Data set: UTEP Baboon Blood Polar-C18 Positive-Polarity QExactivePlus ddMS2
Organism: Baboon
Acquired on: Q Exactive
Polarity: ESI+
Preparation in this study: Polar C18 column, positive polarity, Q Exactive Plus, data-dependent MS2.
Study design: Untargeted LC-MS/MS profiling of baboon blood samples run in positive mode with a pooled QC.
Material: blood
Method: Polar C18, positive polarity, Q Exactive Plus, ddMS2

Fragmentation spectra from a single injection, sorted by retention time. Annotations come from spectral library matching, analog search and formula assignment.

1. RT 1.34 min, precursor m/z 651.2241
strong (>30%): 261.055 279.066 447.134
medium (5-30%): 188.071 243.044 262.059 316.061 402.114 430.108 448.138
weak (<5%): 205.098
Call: No annotation.

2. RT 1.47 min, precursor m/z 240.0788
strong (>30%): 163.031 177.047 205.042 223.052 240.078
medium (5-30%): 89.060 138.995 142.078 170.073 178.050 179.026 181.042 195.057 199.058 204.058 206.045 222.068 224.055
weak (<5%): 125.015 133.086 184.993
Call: Ion C12H15ClNO2+, likely [M+H]+ of C12H14ClNO2; structure open. (p = 0.95).
Ranked candidates for C12H14ClNO2 [M+H]+: Hydroxynorketamine, NC1(c2ccccc2Cl)CCCC(O)C1=O: 50% | 2-amino-2-(2-chlorophenyl)-5-hydroxycyclohexan-1-one, NC1(c2ccccc2Cl)CCC(O)CC1=O: 5% | none of these: 45%
Annotated peaks: 125.015 = C7H6Cl+ | 138.995 = C7H4ClO+ | 163.031 = C10H8Cl+ | 170.073 = C9H13ClN+ | 177.047 = C11H10Cl+ | 179.026 = C10H8ClO+ | 181.042 = C10H10ClO+ | 195.057 = C11H12ClO+ | 204.058 = C12H11ClN+ | 205.042 = C12H10ClO+ | 222.068 = C12H13ClNO+ | 223.052 = C12H12ClO2+ | 240.078 = C12H15ClNO2+ (precursor)

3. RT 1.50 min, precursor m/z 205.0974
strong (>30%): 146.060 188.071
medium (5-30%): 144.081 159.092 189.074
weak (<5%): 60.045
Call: Putatively Tryptophan (C11H12N2O2, [M+H]+): c1cccc2c(CC(N)C(=O)O)c[nH]c12 The spectrum does not separate it from O=C(O)CNCc1c[nH]c2ccccc12.
Annotated peaks: 144.081 = C10H10N+ | 146.060 = C9H8NO+ | 159.092 = C10H11N2+ | 188.071 = C11H10NO2+

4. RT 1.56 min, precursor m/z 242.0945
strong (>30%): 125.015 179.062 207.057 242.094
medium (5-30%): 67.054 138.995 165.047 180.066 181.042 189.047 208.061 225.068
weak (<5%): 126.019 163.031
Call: Ion C12H17ClNO2+, likely [M+NH4]+ of C12H13ClO2; structure open. (p = 0.98).
Ranked candidates for C12H13ClO2 [M+NH4]+: 2-(2-chlorophenyl)-2-hydroxycyclohexan-1-one, O=C1CCCCC1(O)c1ccccc1Cl: 18% | none of these: 82%
Annotated peaks: 67.054 = C5H7+ | 125.015 = C7H6Cl+ | 138.995 = C7H4ClO+ | 163.031 = C10H8Cl+ | 165.047 = C10H10Cl+ | 179.062 = C11H12Cl+ | 181.042 = C10H10ClO+ | 189.047 = C12H10Cl+ | 207.057 = C12H12ClO+ | 225.068 = C12H14ClO2+ | 242.094 = C12H17ClNO2+ (precursor)

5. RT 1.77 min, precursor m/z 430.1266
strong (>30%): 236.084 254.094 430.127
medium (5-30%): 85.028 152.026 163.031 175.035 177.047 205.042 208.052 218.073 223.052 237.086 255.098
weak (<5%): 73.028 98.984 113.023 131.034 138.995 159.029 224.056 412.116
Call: Ion C19H25ClNO8+, likely [M+H]+ of C19H24ClNO8; structure open. (p = 0.94).
Ranked candidates for C19H24ClNO8 [M+H]+: CNC1(c2ccccc2Cl)CCCC(OC2OC(C(=O)O)C(O)C(O)C2O)C1=O (in silico): 13% | none of these: 87%
Annotated peaks: 73.028 = C3H5O2+ | 85.028 = C4H5O2+ | 98.984 = CH4ClO3+ | 113.023 = C5H5O3+ | 131.034 = C5H7O4+ | 138.995 = C7H4ClO+ | 152.026 = C8H7ClN+ | 159.029 = C6H7O5+ | 163.031 = C10H8Cl+ | 177.047 = C11H10Cl+ | 205.042 = C12H10ClO+ | 208.052 = C11H11ClNO+ | 218.073 = C13H13ClN+ | 223.052 = C12H12ClO2+ | 236.084 = C13H15ClNO+ | 254.094 = C13H17ClNO2+ | 412.116 = C19H23ClNO7+ | 430.127 = C19H25ClNO8+ (precursor)

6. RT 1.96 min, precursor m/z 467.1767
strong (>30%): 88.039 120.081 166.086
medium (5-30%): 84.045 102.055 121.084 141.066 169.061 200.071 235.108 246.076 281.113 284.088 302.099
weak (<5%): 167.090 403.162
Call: Ion C20H27N4O9+, likely [M+H]+ of C20H26N4O9; structure open. Class: Polypeptides. (p = 0.97).
Ranked candidates for C20H26N4O9 [M+H]+: NC(CCC(=O)O)C(=O)NCC(=O)NC(CC(=O)O)C(=O)NC(Cc1ccccc1)C(=O)O (in silico): 20% | none of these: 80%
Annotated peaks: 84.045 = C4H6NO+ | 88.039 = C3H6NO2+ | 102.055 = C4H8NO2+ | 120.081 = C8H10N+ | 141.066 = C6H9N2O2+ | 166.086 = C9H12NO2+ | 169.061 = C7H9N2O3+ | 200.071 = C12H10NO2+ | 235.108 = C12H15N2O3+ | 246.076 = C13H12NO4+ | 281.113 = C13H17N2O5+ | 284.088 = C11H14N3O6+ | 302.099 = C11H16N3O7+ | 403.162 = C19H23N4O6+

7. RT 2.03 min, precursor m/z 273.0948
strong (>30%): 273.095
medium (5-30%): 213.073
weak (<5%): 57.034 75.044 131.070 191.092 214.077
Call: Ion C10H18NaO7+, likely [M+Na]+ of C10H18O7; structure open. (p = 0.99).
Ranked candidates for C10H18O7 [M+Na]+: [2-acetyloxy-3-(2,3-dihydroxypropoxy)propyl] acetate, CC(=O)OCC(COCC(O)CO)OC(C)=O: 27% | [3-(3-acetyloxy-2-hydroxypropoxy)-2-hydroxypropyl] acetate, CC(=O)OCC(O)COCC(O)COC(C)=O: 13% | CC(=O)OCC(COC(CO)CO)OC(C)=O (in silico): 6% | CC(=O)OCC(CO)OC(CO)COC(C)=O: 5% | [3-(2-acetyloxy-3-hydroxypropoxy)-2-hydroxypropyl] acetate, CC(=O)OCC(O)COCC(CO)OC(C)=O: 3% | none of these: 46%
Annotated peaks: 57.034 = C3H5O+ | 75.044 = C3H7O2+ | 131.070 = C6H11O3+ | 191.092 = C8H15O5+ | 213.073 = C8H14NaO5+ | 273.095 = C10H18NaO7+ (precursor)

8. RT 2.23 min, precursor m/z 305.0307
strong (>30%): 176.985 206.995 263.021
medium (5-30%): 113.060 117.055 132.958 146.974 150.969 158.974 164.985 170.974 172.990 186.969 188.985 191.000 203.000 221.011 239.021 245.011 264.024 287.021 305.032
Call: Level 4: C8H11F2O10+.
Annotated peaks: 113.060 = C6H9O2+ | 117.055 = C5H9O3+ | 146.974 = CHF2O6+ | 158.974 = C2HF2O6+ | 164.985 = CH3F2O7+ | 170.974 = C3HF2O6+ | 172.990 = C3H3F2O6+ | 176.985 = C2H3F2O7+ | 186.969 = C3HF2O7+ | 188.985 = C3H3F2O7+ | 191.000 = C3H5F2O7+ | 203.000 = C4H5F2O7+ | 206.995 = C3H5F2O8+ | 221.011 = C4H7F2O8+ | 239.021 = C4H9F2O9+ | 245.011 = C6H7F2O8+ | 263.021 = C6H9F2O9+ | 287.021 = C8H9F2O9+ | 305.032 = C8H11F2O10+ (precursor)

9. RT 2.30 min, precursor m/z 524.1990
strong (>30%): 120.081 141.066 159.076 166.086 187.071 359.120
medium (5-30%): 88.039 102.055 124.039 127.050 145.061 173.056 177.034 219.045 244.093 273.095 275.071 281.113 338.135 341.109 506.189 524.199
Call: Ion C22H30N5O10+, likely [M+H]+ of C22H29N5O10; structure open. (p = 0.96).
Annotated peaks: 88.039 = C3H6NO2+ | 102.055 = C4H8NO2+ | 120.081 = C8H10N+ | 124.039 = C6H6NO2+ | 127.050 = C5H7N2O2+ | 141.066 = C6H9N2O2+ | 145.061 = C5H9N2O3+ | 159.076 = C6H11N2O3+ | 166.086 = C9H12NO2+ | 173.056 = C6H9N2O4+ | 187.071 = C7H11N2O4+ | 244.093 = C9H14N3O5+ | 273.095 = C10H15N3O6+• | 281.113 = C13H17N2O5+ | 338.135 = C15H20N3O6+ | 341.109 = C13H17N4O7+ | 359.120 = C13H19N4O8+ | 506.189 = C22H28N5O9+ | 524.199 = C22H30N5O10+ (precursor)

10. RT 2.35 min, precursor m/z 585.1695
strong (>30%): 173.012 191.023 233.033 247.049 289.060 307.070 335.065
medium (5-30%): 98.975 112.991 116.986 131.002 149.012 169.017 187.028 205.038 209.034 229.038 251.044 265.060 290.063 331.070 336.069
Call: Unassigned.

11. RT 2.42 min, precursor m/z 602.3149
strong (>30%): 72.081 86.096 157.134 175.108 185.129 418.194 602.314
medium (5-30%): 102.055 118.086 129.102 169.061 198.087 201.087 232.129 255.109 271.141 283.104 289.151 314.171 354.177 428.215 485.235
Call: Ion C25H44N7O10+, likely [M+H]+ of C25H43N7O10; structure open. (p = 0.98).
Ranked candidates for C25H43N7O10 [M+H]+: CC(C)CC(N)C(=O)NC(C)C(=O)NC(CCC(=O)O)C(=O)NCC(=O)NCC(=O)NCC(=O)NC(C(=O)O)C(C)C (in silico): 11% | none of these: 89%
Annotated peaks: 72.081 = C4H10N+ | 86.096 = C5H12N+ | 102.055 = C4H8NO2+ | 118.086 = C5H12NO2+ | 129.102 = C6H13N2O+ | 157.134 = C8H17N2O+ | 169.061 = C7H9N2O3+ | 175.108 = C7H15N2O3+ | 185.129 = C9H17N2O2+ | 198.087 = C8H12N3O3+ | 201.087 = C8H13N2O4+ | 232.129 = C9H18N3O4+ | 255.109 = C10H15N4O4+ | 271.141 = C11H19N4O4+ | 289.151 = C11H21N4O5+ | 418.194 = C16H28N5O8+ | 428.215 = C18H30N5O7+ | 485.235 = C20H33N6O8+ | 602.314 = C25H44N7O10+ (precursor)

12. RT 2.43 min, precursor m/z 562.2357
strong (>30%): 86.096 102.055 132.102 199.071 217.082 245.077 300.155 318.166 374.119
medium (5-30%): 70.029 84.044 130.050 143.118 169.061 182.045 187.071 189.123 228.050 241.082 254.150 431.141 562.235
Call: Ion C22H36N5O12+, likely [M+H]+ of C22H35N5O12; structure open. (p = 1.00).
Annotated peaks: 70.029 = C3H4NO+ | 84.044 = C4H6NO+ | 86.096 = C5H12N+ | 102.055 = C4H8NO2+ | 130.050 = C5H8NO3+ | 132.102 = C6H14NO2+ | 143.118 = C7H15N2O+ | 169.061 = C7H9N2O3+ | 182.045 = C8H8NO4+ | 187.071 = C7H11N2O4+ | 189.123 = C8H17N2O3+ | 199.071 = C8H11N2O4+ | 217.082 = C8H13N2O5+ | 228.050 = C9H10NO6+ | 241.082 = C10H13N2O5+ | 245.077 = C9H13N2O6+ | 254.150 = C12H20N3O3+ | 300.155 = C13H22N3O5+ | 318.166 = C13H24N3O6+ | 374.119 = C14H20N3O9+ | 431.141 = C16H23N4O10+ | 562.235 = C22H36N5O12+ (precursor)

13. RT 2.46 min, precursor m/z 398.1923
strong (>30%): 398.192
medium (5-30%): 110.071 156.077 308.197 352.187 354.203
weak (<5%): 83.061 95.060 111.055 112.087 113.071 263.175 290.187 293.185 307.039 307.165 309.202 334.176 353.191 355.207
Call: Ion C18H28N3O7+, likely [M+H]+ of C18H27N3O7; structure open. (p = 0.91).
Ranked candidates for C18H27N3O7 [M+H]+: O=C(CCCCCCCCC(C(=O)O)C(=O)O)NC(Cc1cnc[nH]1)C(=O)O (in silico): 17% | none of these: 83%
Annotated peaks: 83.061 = C4H7N2+ | 95.060 = C5H7N2+ | 110.071 = C5H8N3+ | 111.055 = C5H7N2O+ | 112.087 = C5H10N3+ | 113.071 = C5H9N2O+ | 156.077 = C6H10N3O2+ | 263.175 = C15H23N2O2+ | 290.187 = C16H24N3O2+ | 293.185 = C16H25N2O3+ | 307.165 = C16H23N2O4+ | 308.197 = C16H26N3O3+ | 334.176 = C17H24N3O4+ | 352.187 = C17H26N3O5+ | 354.203 = C17H28N3O5+ | 398.192 = C18H28N3O7+ (precursor)

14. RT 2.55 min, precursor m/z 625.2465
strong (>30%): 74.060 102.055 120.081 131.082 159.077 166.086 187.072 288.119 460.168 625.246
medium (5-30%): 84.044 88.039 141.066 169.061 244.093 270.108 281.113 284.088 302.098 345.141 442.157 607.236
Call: Ion C26H37N6O12+, likely [M+H]+ of C26H36N6O12; structure open. Class: Polypeptides. (p = 0.99).
Ranked candidates for C26H36N6O12 [M+H]+: CC(O)C(N)C(=O)NCC(=O)NC(CCC(=O)O)C(=O)NCC(=O)NC(CC(=O)O)C(=O)NC(Cc1ccccc1)C(=O)O (in silico): 17% | none of these: 83%
Annotated peaks: 74.060 = C3H8NO+ | 84.044 = C4H6NO+ | 88.039 = C3H6NO2+ | 102.055 = C4H8NO2+ | 120.081 = C8H10N+ | 131.082 = C5H11N2O2+ | 141.066 = C6H9N2O2+ | 159.077 = C6H11N2O3+ | 166.086 = C9H12NO2+ | 169.061 = C7H9N2O3+ | 187.072 = C7H11N2O4+ | 244.093 = C9H14N3O5+ | 270.108 = C11H16N3O5+ | 281.113 = C13H17N2O5+ | 284.088 = C11H14N3O6+ | 288.119 = C11H18N3O6+ | 442.157 = C17H24N5O9+ | 460.168 = C17H26N5O10+ | 607.236 = C26H35N6O11+ | 625.246 = C26H37N6O12+ (precursor)

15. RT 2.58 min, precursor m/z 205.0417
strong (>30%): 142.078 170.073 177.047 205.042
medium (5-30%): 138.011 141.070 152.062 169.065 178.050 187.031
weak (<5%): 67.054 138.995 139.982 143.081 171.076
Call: Ion formula C12H10ClO+; adduct and structure open. (p = 0.99).
Annotated peaks: 67.054 = C5H7+ | 138.995 = C7H4ClO+ | 141.070 = C11H9+ | 142.078 = C11H10+• | 169.065 = C12H9O+ | 170.073 = C12H10O+• | 177.047 = C11H10Cl+ | 187.031 = C12H8Cl+ | 205.042 = C12H10ClO+ (precursor)

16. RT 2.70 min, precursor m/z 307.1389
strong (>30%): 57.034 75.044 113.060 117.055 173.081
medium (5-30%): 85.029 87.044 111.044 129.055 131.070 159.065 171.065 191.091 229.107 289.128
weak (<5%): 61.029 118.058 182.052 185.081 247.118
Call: Ion formula C13H23O8+; adduct and structure open. (p = 0.91).
Annotated peaks: 57.034 = C3H5O+ | 61.029 = C2H5O2+ | 75.044 = C3H7O2+ | 85.029 = C4H5O2+ | 87.044 = C4H7O2+ | 111.044 = C6H7O2+ | 113.060 = C6H9O2+ | 117.055 = C5H9O3+ | 129.055 = C6H9O3+ | 131.070 = C6H11O3+ | 159.065 = C7H11O4+ | 171.065 = C8H11O4+ | 173.081 = C8H13O4+ | 185.081 = C9H13O4+ | 191.091 = C8H15O5+ | 229.107 = C11H17O5+ | 247.118 = C11H19O6+ | 289.128 = C13H21O7+

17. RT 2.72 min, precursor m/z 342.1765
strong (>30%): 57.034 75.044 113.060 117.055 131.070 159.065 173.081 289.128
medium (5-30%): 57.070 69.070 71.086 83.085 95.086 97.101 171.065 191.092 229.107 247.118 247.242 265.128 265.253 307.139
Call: Ion C13H28NO9+, likely [M+NH4]+ of C13H24O9; structure open. Class: Glycerolipids. (p = 0.95).
Ranked candidates for C13H24O9 [M+NH4]+: CC(=O)OCC(O)COCC(O)COCC(O)COC(C)=O: 26% | CC(=O)OCC(COCC(O)COCC(O)CO)OC(C)=O: 7% | O=CCOC(CO)COCC(CO)OCC(CO)OCC=O: 4% | none of these: 63%
Annotated peaks: 57.034 = C3H5O+ | 57.070 = C4H9+ | 69.070 = C5H9+ | 71.086 = C5H11+ | 75.044 = C3H7O2+ | 83.085 = C6H11+ | 95.086 = C7H11+ | 97.101 = C7H13+ | 113.060 = C6H9O2+ | 117.055 = C5H9O3+ | 131.070 = C6H11O3+ | 159.065 = C7H11O4+ | 171.065 = C8H11O4+ | 173.081 = C8H13O4+ | 191.092 = C8H15O5+ | 229.107 = C11H17O5+ | 247.118 = C11H19O6+ | 265.128 = C11H21O7+ | 289.128 = C13H21O7+ | 307.139 = C13H23O8+

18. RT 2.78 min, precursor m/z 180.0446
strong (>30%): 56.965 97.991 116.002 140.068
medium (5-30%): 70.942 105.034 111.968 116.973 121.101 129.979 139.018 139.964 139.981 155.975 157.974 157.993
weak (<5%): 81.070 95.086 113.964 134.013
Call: Unassigned.

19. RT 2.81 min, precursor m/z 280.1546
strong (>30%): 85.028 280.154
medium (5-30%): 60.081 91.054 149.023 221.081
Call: Phenylacetyl-carnitine, C15H22NO4, [M]+, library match (level 2). SMILES C[N+](C)(C)CC(CC(=O)O)OC(=O)Cc1ccccc1 No standard was run, so an isomer is possible.
Annotated peaks: 60.081 = C3H10N+ protonated trimethylamine | 85.028 = C4H5O2+ acylcarnitine marker | 91.054 = C7H7+ benzyl/tropylium | 221.081 = C12H13O4+ | 280.154 = C15H22NO4+ (precursor)

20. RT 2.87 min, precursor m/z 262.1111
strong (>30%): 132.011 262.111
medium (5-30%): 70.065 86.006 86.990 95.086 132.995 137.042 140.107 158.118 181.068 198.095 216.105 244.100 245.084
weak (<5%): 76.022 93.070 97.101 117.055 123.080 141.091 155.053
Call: Ion C11H20NO4S+, likely [M+H]+ of C11H19NO4S; structure open. (p = 0.92).
Ranked candidates for C11H19NO4S [M+H]+: O=C(O)CCCCCCC1NC(C(=O)O)CS1 (in silico): 18% | none of these: 82%
Annotated peaks: 70.065 = C4H8N+ | 76.022 = C2H6NS+ | 86.006 = C3H4NS+ | 86.990 = C3H3OS+ | 93.070 = C7H9+ | 95.086 = C7H11+ | 97.101 = C7H13+ | 117.055 = C5H9O3+ | 123.080 = C8H11O+ | 132.011 = C4H6NO2S+ | 132.995 = C4H5O3S+ | 137.042 = C8H9S+ | 140.107 = C8H14NO+ | 141.091 = C8H13O2+ | 155.053 = C8H11OS+ | 158.118 = C8H16NO2+ | 181.068 = C10H13OS+ | 198.095 = C10H16NOS+ | 216.105 = C10H18NO2S+ | 244.100 = C11H18NO3S+ | 245.084 = C11H17O4S+ | 262.111 = C11H20NO4S+ (precursor)
